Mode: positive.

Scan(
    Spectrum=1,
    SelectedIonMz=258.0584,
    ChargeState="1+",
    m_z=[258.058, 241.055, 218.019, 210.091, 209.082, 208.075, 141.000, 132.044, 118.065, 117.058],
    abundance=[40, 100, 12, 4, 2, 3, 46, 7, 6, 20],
    label=["C14H12NO2S+ precursor", "C14H11NOS+•", "", "", "", "", "C6H5O2S+", "C8H6NO+", "C8H8N+", "C8H7N+•"]
)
C14H12NO2S+; most likely C14H11NO2S as [M+H]+. No structure assigned. Retention 3.1 min.
Structure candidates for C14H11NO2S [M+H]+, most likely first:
- O=S(c1ccc(O)cc1)c1c[nH]c2ccccc12 (in silico) (0.21)
- none of these (0.79)

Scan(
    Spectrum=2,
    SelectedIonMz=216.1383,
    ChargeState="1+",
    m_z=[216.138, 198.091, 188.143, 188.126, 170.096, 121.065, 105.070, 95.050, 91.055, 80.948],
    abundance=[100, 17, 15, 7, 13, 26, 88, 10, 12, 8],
    label=["C14H18NO+ precursor", "", "C13H18N+", "", "C12H12N+", "C8H9O+", "C8H9+", "C6H7O+", "C7H7+", ""]
)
The ion is C14H18NO+. Retention 3.3 min.

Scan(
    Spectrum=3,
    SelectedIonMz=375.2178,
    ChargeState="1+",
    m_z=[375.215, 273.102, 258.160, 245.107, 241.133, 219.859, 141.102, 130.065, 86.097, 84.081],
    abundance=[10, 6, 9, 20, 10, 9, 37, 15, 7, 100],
    label=["C23H27N4O+ precursor", "C18H13N2O+", "C15H20N3O+", "C17H13N2+", "C15H17N2O+", "", "C7H13N2O+", "C9H8N+", "C5H12N+", "C5H10N+"]
)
C23H27N4O+; most likely C23H26N4O as [M+H]+. No structure assigned. Retention 3.4 min.
Structure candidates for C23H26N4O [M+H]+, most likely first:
- NCCCCCNC(=O)C(c1c[nH]c2ccccc12)c1c[nH]c2ccccc12 (in silico) (0.12)
- none of these (0.88)

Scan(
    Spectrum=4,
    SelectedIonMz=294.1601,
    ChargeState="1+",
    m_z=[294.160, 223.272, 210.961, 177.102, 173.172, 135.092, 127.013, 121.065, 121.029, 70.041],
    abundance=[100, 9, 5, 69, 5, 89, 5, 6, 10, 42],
    label=["C18H20N3O+ precursor", "", "", "C10H13N2O+", "", "C8H11N2+", "", "C8H9O+", "", ""]
)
C18H20N3O+; most likely C18H19N3O as [M+H]+. No structure assigned. Retention 3.0 min.

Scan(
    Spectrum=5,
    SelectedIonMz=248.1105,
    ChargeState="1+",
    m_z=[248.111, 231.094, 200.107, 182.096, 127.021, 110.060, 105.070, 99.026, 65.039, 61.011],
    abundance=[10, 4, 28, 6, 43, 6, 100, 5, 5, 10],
    label=["C14H18NOS+ precursor", "", "C13H14NO+", "C13H12N+", "C6H7OS+", "C6H8NO+", "C8H9+", "C5H7S+", "C5H5+", "C2H5S+"]
)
C14H18NOS+; most likely C14H17NOS as [M+H]+. No structure assigned. Class: Benzene and substituted derivatives. Retention 2.3 min.
Structure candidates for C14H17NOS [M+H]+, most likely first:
- CSC=CC=CC(=O)NCCc1ccccc1 (in silico) (0.13)
- none of these (0.87)

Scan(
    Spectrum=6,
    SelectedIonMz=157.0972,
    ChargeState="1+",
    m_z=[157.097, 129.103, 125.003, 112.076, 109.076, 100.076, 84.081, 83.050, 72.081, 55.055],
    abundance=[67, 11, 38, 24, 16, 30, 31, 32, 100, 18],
    label=["C7H13N2O2+ precursor", "C6H13N2O+", "", "C6H10NO+", "C6H9N2+", "C5H10NO+", "C5H10N+", "C5H7O+", "C4H10N+", "C4H7+"]
)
C7H13N2O2+; most likely C7H12N2O2 as [M+H]+. No structure assigned. Class: Carboxylic acids and derivatives. Retention 0.5 min.
Structure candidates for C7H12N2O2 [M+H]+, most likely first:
- CC(C)C1NC(=O)CNC1=O (0.09)
- 3-propylpiperazine-2,5-dione, CCCC1NC(=O)CNC1=O (0.04)
- none of these (0.87)

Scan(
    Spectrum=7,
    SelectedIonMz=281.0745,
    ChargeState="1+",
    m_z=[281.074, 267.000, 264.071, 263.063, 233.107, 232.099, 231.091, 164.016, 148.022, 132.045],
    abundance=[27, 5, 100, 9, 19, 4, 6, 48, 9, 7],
    label=["C16H13N2OS+ precursor", "", "C16H12N2S+•", "C16H11N2S+", "C16H13N2+", "", "C16H11N2+", "C8H6NOS+", "C8H6NS+", "C8H6NO+"]
)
C16H13N2OS+; most likely C16H12N2OS as [M+H]+. No structure assigned. Retention 3.7 min.
Structure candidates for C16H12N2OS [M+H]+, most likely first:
- 3-(1H-indol-3-ylsulfinyl)-1H-indole, O=S(c1c[nH]c2ccccc12)c1c[nH]c2ccccc12 (0.34)
- 2-(1H-indol-2-ylsulfinyl)-1H-indole, O=S(c1cc2ccccc2[nH]1)c1cc2ccccc2[nH]1 (0.10)
- none of these (0.56)

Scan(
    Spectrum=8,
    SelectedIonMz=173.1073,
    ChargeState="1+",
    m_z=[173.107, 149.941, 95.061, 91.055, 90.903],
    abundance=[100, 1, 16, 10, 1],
    label=["C11H13N2+ precursor", "", "C5H7N2+", "C7H7+", ""]
)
The ion is C11H13N2+. Retention 1.7 min.

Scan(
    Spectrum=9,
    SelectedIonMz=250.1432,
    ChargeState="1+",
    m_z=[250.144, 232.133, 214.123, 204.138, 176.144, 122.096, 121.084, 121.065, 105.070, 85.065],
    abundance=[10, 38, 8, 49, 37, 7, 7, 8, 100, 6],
    label=["C14H20NO3+ precursor", "C14H18NO2+", "C14H16NO+", "C13H18NO+", "C12H18N+", "C8H12N+", "", "C8H9O+", "C8H9+", "C5H9O+"]
)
The ion is C14H20NO3+. Retention 3.0 min.

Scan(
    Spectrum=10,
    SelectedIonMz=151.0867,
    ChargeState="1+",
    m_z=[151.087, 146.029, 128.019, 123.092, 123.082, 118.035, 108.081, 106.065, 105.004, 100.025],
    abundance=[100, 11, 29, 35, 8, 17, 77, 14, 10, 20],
    label=["C8H11N2O+ precursor", "", "", "C7H11N2+", "", "", "C7H10N+", "C7H8N+", "", ""]
)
The ion is C8H11N2O+. Retention 2.6 min.
Structure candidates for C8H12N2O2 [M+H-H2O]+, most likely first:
- Hexamethylene diisocyanate, O=C=NCCCCCCN=C=O (0.17)
- none of these (0.83)

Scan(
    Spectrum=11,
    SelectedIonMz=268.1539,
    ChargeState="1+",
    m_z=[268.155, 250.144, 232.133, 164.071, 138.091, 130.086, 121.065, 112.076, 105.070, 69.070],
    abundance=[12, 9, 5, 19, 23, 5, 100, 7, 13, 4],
    label=["C14H22NO4+ precursor", "C14H20NO3+", "C14H18NO2+", "C9H10NO2+", "C8H12NO+", "C6H12NO2+", "C8H9O+", "C6H10NO+", "C8H9+", "C5H9+"]
)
The ion is C14H22NO4+. Retention 2.5 min.

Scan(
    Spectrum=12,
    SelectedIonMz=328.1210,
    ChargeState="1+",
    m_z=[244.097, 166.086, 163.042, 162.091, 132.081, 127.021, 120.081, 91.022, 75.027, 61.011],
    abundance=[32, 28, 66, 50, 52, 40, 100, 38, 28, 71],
    label=["C14H14NO3+", "C9H12NO2+", "C6H11O3S+", "C10H12NO+", "C9H10N+", "C6H7OS+", "C8H10N+", "C3H7OS+", "C3H7S+", "C2H5S+"]
)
C15H22NO5S+; most likely C15H21NO5S as [M+H]+. No structure assigned. Class: Carboxylic acids and derivatives. Retention 1.9 min.

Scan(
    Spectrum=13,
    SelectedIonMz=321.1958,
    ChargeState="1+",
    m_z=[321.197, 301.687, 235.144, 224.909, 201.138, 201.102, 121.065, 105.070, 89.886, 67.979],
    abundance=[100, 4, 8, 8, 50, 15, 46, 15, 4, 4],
    label=["C21H25N2O+ precursor", "", "", "", "C13H17N2+", "C12H13N2O+", "C8H9O+", "C8H9+", "", ""]
)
The ion is C21H25N2O+. Retention 3.5 min.

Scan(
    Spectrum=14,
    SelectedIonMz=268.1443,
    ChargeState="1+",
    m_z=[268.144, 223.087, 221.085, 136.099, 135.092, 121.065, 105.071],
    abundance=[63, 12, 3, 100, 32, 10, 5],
    label=["C16H18N3O+ precursor", "C14H11N2O+", "", "C8H12N2+•", "C8H11N2+", "C8H9O+", "C8H9+"]
)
The ion is C16H18N3O+. Retention 2.1 min.
Structure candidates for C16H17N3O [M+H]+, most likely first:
- 3-[2-(dimethylamino)anilino]-1,3-dihydroindol-2-one, CN(C)c1ccccc1NC1C(=O)Nc2ccccc21 (0.10)
- 3-[4-(dimethylamino)anilino]-1,3-dihydroindol-2-one, CN(C)c1ccc(NC2C(=O)Nc3ccccc32)cc1 (0.06)
- none of these (0.84)

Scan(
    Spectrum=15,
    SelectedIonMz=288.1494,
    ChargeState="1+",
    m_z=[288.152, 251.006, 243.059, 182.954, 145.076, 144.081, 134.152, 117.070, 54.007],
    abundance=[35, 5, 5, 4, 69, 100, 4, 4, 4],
    label=["C19H18N3+ precursor", "", "", "", "C9H9N2+", "C10H10N+", "", "C9H9+", ""]
)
C19H18N3+; most likely C19H17N3 as [M+H]+. No structure assigned. Class: Indoles and derivatives. Retention 3.5 min.

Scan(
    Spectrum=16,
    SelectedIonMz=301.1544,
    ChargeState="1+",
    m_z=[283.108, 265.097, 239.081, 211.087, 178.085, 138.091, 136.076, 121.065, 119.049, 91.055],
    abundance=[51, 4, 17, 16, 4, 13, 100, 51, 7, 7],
    label=["", "", "C14H11N2O2+", "C13H11N2O+", "C10H12NO2+", "C8H12NO+", "C8H10NO+", "C8H9O+", "C8H7O+", "C7H7+"]
)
C17H21N2O3+; most likely C17H20N2O3 as [M+H]+. No structure assigned. Class: Carboxylic acids and derivatives. Retention 2.0 min.
Structure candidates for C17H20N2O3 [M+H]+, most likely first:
- NC(Cc1ccc(O)cc1)C(=O)NCCc1ccc(O)cc1 (in silico) (0.22)
- none of these (0.78)

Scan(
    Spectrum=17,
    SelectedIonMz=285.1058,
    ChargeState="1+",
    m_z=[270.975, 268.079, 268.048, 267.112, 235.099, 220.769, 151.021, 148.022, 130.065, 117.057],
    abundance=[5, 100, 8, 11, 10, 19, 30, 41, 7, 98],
    label=["", "C16H14NOS+", "", "", "", "", "C8H7OS+", "C8H6NS+", "C9H8N+", "C8H7N+•"]
)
C16H17N2OS+; most likely C16H16N2OS as [M+H]+. No structure assigned. Retention 3.0 min.

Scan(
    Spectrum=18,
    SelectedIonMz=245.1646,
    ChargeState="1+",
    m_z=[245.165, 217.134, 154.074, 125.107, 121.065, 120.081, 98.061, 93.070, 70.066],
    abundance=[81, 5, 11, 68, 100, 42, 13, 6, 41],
    label=["C15H21N2O+ precursor", "C13H17N2O+", "", "C7H13N2+", "C8H9O+", "C8H10N+", "C5H8NO+", "C7H9+", "C4H8N+"]
)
Level 4: C15H21N2O+. Retention 2.3 min.

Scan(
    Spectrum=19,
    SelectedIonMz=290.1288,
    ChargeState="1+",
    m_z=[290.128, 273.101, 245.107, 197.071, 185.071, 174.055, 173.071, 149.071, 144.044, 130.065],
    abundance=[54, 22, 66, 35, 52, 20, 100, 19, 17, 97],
    label=["C18H16N3O+ precursor", "", "C17H13N2+", "C12H9N2O+", "C11H9N2O+", "", "C10H9N2O+", "C8H9N2O+", "C9H6NO+", "C9H8N+"]
)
The ion is C18H16N3O+. Retention 3.6 min.
Structure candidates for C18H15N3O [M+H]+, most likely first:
- 2,2-bis(1H-indol-3-yl)acetamide, NC(=O)C(c1c[nH]c2ccccc12)c1c[nH]c2ccccc12 (0.13)
- O=C1CC2c3ccccc3NC2c2[nH]c3ccccc3c2N1 (0.07)
- O=C(NCc1c[nH]c2ccccc12)c1cc2ccccc2[nH]1 (in silico) (0.05)
- 3-(1H-indol-3-ylmethyl)-1,3-dihydro-1,4-benzodiazepin-2-one, O=C1Nc2ccccc2C=NC1Cc1c[nH]c2ccccc12 (0.04)
- none of these (0.71)

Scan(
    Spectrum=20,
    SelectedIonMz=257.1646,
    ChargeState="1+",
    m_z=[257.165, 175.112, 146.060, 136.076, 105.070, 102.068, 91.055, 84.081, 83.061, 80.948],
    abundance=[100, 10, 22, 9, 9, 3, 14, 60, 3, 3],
    label=["C16H21N2O+ precursor", "C12H15O+", "C9H8NO+", "C8H10NO+", "C8H9+", "", "C7H7+", "C5H10N+", "C4H7N2+", ""]
)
C16H21N2O+; most likely C16H20N2O as [M+H]+. No structure assigned. Retention 3.2 min.

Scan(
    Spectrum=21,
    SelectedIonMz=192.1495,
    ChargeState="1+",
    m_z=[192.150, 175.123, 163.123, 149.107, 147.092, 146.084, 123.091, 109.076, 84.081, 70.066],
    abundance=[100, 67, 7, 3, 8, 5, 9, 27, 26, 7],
    label=["C11H18N3+ precursor", "C11H15N2+", "C10H15N2+", "", "C9H11N2+", "", "C7H11N2+", "C6H9N2+", "C5H10N+", "C4H8N+"]
)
C11H18N3+; most likely C11H17N3 as [M+H]+. No structure assigned. Retention 1.1 min.

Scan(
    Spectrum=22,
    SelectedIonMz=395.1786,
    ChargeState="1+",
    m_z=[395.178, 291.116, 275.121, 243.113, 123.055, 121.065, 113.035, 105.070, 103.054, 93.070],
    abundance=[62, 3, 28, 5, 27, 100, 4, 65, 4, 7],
    label=["C23H27N2O2S+ precursor", "", "C15H19N2OS+", "C14H15N2O2+", "C6H7N2O+", "C8H9O+", "", "C8H9+", "", "C7H9+"]
)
The ion is C23H27N2O2S+. Retention 3.9 min.

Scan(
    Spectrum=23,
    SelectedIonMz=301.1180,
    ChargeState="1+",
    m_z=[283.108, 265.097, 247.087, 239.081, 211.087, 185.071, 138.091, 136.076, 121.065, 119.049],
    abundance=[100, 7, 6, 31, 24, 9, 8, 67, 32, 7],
    label=["C16H15N2O3+", "C16H13N2O2+", "C16H11N2O+", "C14H11N2O2+", "C13H11N2O+", "C11H9N2O+", "C8H12NO+", "C8H10NO+", "C8H9O+", "C8H7O+"]
)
C16H17N2O4+; most likely C16H16N2O4 as [M+H]+. No structure assigned. Retention 2.0 min.

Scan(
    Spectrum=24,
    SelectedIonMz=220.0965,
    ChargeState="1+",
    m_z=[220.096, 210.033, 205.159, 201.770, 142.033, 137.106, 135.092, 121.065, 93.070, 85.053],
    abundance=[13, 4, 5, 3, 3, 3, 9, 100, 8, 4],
    label=["C12H14NO3+ precursor", "", "", "", "", "", "", "C8H9O+", "C7H9+", ""]
)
The ion is C12H14NO3+. Retention 2.5 min.

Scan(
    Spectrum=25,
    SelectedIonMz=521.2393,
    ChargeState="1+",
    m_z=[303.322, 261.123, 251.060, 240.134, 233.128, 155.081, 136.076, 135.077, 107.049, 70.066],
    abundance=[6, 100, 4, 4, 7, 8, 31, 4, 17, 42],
    label=["", "C14H17N2O3+", "", "", "C13H17N2O2+", "C7H11N2O2+", "C8H10NO+", "C4H11N2O3+", "C7H7O+", "C4H8N+"]
)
The ion is C28H33N4O6+. Retention 1.6 min.

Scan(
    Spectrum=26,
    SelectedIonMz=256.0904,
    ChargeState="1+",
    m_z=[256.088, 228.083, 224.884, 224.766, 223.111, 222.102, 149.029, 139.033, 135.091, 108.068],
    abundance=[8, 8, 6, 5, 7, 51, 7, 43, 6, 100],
    label=["C14H14N3S+ precursor", "", "", "", "", "C14H12N3+", "", "C6H7N2S+", "C8H11N2+", "C6H8N2+•"]
)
C14H14N3S+; most likely C14H13N3S as [M+H]+. No structure assigned. Retention 4.1 min.

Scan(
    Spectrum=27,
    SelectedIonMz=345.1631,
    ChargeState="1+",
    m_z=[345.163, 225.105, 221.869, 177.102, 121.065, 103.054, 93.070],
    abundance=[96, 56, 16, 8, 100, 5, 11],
    label=["C19H25N2O2S+ precursor", "C11H17N2OS+", "", "C10H13N2O+", "C8H9O+", "C8H7+", "C7H9+"]
)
The ion is C19H25N2O2S+. Retention 2.9 min.

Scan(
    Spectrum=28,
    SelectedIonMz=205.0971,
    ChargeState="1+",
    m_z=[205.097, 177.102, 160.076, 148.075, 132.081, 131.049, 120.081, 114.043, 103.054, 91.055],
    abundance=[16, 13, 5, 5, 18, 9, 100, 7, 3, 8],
    label=["C11H13N2O2+ precursor", "C10H13N2O+", "C10H10NO+", "C9H10NO+", "C9H10N+", "C9H7O+", "C8H10N+", "", "", "C7H7+"]
)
The ion is C11H13N2O2+. Class: Carboxylic acids and derivatives. Retention 1.4 min.

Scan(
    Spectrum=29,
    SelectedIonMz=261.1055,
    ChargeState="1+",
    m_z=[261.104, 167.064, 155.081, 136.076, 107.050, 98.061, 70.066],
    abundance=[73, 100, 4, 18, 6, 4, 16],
    label=["C14H17N2OS+ precursor", "C8H11N2S+", "", "C8H10NO+", "C7H7O+", "C5H8NO+", "C4H8N+"]
)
Best ion formula, uncertain: C14H17N2OS+. This ion alone may not settle the call. Retention 2.6 min.

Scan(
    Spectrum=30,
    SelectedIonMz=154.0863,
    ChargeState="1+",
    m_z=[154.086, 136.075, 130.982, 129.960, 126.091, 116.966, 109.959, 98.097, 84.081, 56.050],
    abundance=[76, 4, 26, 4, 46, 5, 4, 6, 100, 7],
    label=["C8H12NO2+ precursor", "C8H10NO+", "", "", "C7H12NO+", "", "", "C6H12N+", "C5H10N+", "C3H6N+"]
)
The ion is C8H12NO2+. Retention 0.9 min.

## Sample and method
Organism or sample type: Escherichia coli
Acquired on: Q Exactive HF
Preparation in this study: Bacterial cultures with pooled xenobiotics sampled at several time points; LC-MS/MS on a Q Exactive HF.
Time: time point 8
Method: Q Exactive HF
Dataset: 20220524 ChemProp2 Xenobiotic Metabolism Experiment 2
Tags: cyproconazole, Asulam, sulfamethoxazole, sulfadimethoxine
